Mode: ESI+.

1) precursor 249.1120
83.0857;5 (C6H11+) / 95.0856;5 (C7H11+) / 129.0702;8 (C10H9+) /
131.0858;14 (C10H11+) / 157.0649;6 (C11H9O+ (loss of C3H8O3)) / 159.0805;28 (C11H11O+ (loss of C3H6O3)) /
161.0961;8 (C11H13O+ (loss of C3H4O3)) / 187.0756;16 (C12H11O2+ (loss of C2H6O2)) / 189.0914;7 (C12H13O2+ (loss of C2H4O2)) /
204.0784;9 (C12H12O3+•) / 213.1124;5 / 221.1177;5 (C13H17O3+ (loss of CO)) /
231.1018;7 (C14H15O3+ (loss of H2O)) / 249.1121;100 (precursor)
Identity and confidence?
Ion formula C14H17O4+; adduct and structure open. Estimated probability 1.00. tR 159 s.

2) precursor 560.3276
69.0338;18 (C4H5O+) / 73.0287;5 (C3H5O2+) / 83.0492;10 (C5H7O+) /
87.0441;42 (C4H7O2+) / 89.0597;100 (C4H9O2+) / 90.0631;5 /
99.0441;34 (C5H7O2+) / 111.0442;18 (C6H7O2+) / 125.0599;6 (C7H9O2+) /
129.0549;5 (C6H9O3+) / 131.0706;5 (C6H11O3+) / 133.0862;48 (C6H13O3+) /
155.0703;14 (C8H11O3+) / 177.1124;8 (C8H17O4+)
Annotation?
C24H50NO13+; most likely C24H46O13 as [M+NH4]+. No structure assigned. Estimated probability 0.98. tR 159 s.

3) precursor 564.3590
87.0441;10 (C4H7O2+) / 89.0597;100 (C4H9O2+ (*CCOCCO)) / 90.0630;4 /
133.0861;55 (C6H13O3+ (*CCOCCOCCO)) / 177.1123;11 (C8H17O4+ (*CCOCCOCCOCCO))
Best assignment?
Putatively dodecaethylene glycol (C24H50O13, [M+NH4]+): OCCOCCOCCOCCOCCOCCOCCOCCOCCOCCOCCOCCO. Compound class: Organic oxygen compounds > Organooxygen compounds. tR 164 s.

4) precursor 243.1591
59.0496;93 (C3H7O+) / 71.0494;43 (C4H7O+) / 99.0440;71 (C5H7O2+) /
99.0804;43 (C6H11O+) / 107.0855;50 (C8H11+) / 109.1012;68 (C8H13+) /
123.0805;100 (C8H11O+) / 125.0963;76 (C8H13O+) / 133.1013;42 (C10H13+) /
149.0962;53 (C10H13O+ (loss of C3H10O3)) / 151.1118;59 (C10H15O+ (loss of C3H8O3)) / 191.1435;48 /
207.1381;63 (C13H19O2+ (loss of 2 H2O)) / 209.1538;94
Identity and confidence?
C13H23O4+; most likely C13H22O4 as [M+H]+. No structure assigned. Estimated probability 0.84. tR 162 s.
Structure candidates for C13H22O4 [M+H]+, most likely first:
  0.11 CC1(C)OC2(C)CCC1(O)OC21CCCCO1
  0.07 CC12CCC3(OO1)C(C)(C)CCC(O)C3(C)O2
  0.05 CC(C=CC12OC1(C)CC(O)CC2(C)C)OO (in silico)
  0.77 something else

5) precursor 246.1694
71.0494;8 (C4H7O+) / 81.0700;9 (C6H9+) / 95.0855;27 (C7H11+) /
109.1012;8 (C8H13+) / 123.0805;17 (C8H11O+) / 124.0872;52 /
125.0599;28 (C7H9O2+) / 125.0963;25 (C8H13O+) / 141.0914;8 (C8H13O2+) /
165.1274;16 (C11H17O+ (loss of CH7NO3)) / 193.1227;56 (C12H17O2+ (loss of 2 H2O + NH3)) / 194.1261;9 /
211.1331;100 (C12H19O3+ (loss of H2O + NH3)) / 212.1365;16
Which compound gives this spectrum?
C12H24NO4+; most likely C12H20O4 as [M+NH4]+. No structure assigned. Estimated probability 0.98. tR 164 s.

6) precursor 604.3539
69.0338;12 (C4H5O+) / 73.0286;5 (C3H5O2+) / 83.0492;8 (C5H7O+) /
87.0441;39 (C4H7O2+) / 89.0597;100 (C4H9O2+) / 90.0631;4 /
99.0441;31 (C5H7O2+) / 111.0442;14 (C6H7O2+) / 125.0599;8 (C7H9O2+) /
131.0704;6 (C6H11O3+) / 133.0861;46 (C6H13O3+) / 155.0703;16 (C8H11O3+) /
173.0809;7 (C8H13O4+) / 177.1123;10 (C8H17O4+)
Which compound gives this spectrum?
C26H54NO14+; most likely C26H50O14 as [M+NH4]+. No structure assigned. Estimated probability 0.96. tR 163 s.

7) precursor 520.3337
87.0441;10 (C4H7O2+) / 89.0597;100 (C4H9O2+ (*CCOCCO)) / 90.0630;5 /
133.0861;60 (C6H13O3+ (*CCOCCOCCO)) / 134.0894;5 / 177.1123;15 (C8H17O4+ (*CCOCCOCCOCCO))
What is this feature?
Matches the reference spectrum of undecaethylene glycol. Formula C22H46O12, ion [M+NH4]+, structure OCCOCCOCCOCCOCCOCCOCCOCCOCCOCCOCCO. Class: Organic oxygen compounds > Organooxygen compounds. tR 160 s.

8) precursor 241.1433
59.0496;22 (C3H7O+) / 71.0494;15 (C4H7O+) / 83.0492;5 (C5H7O+) /
99.0440;100 (C5H7O2+) / 100.0474;6 / 107.0856;32 (C8H11+) /
125.0963;41 (C8H13O+) / 143.1068;6 (C8H15O2+ (loss of C5H6O2)) / 149.0960;4 (C10H13O+ (loss of C3H8O3)) /
207.1384;5
Best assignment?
Ion formula C13H21O4+; adduct and structure open. Estimated probability 0.99. tR 163 s.

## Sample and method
Source: Homo sapiens
MS platform: Q Exactive
Run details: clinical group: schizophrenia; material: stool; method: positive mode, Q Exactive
Dataset: Schizophrenia and aging study
Accession: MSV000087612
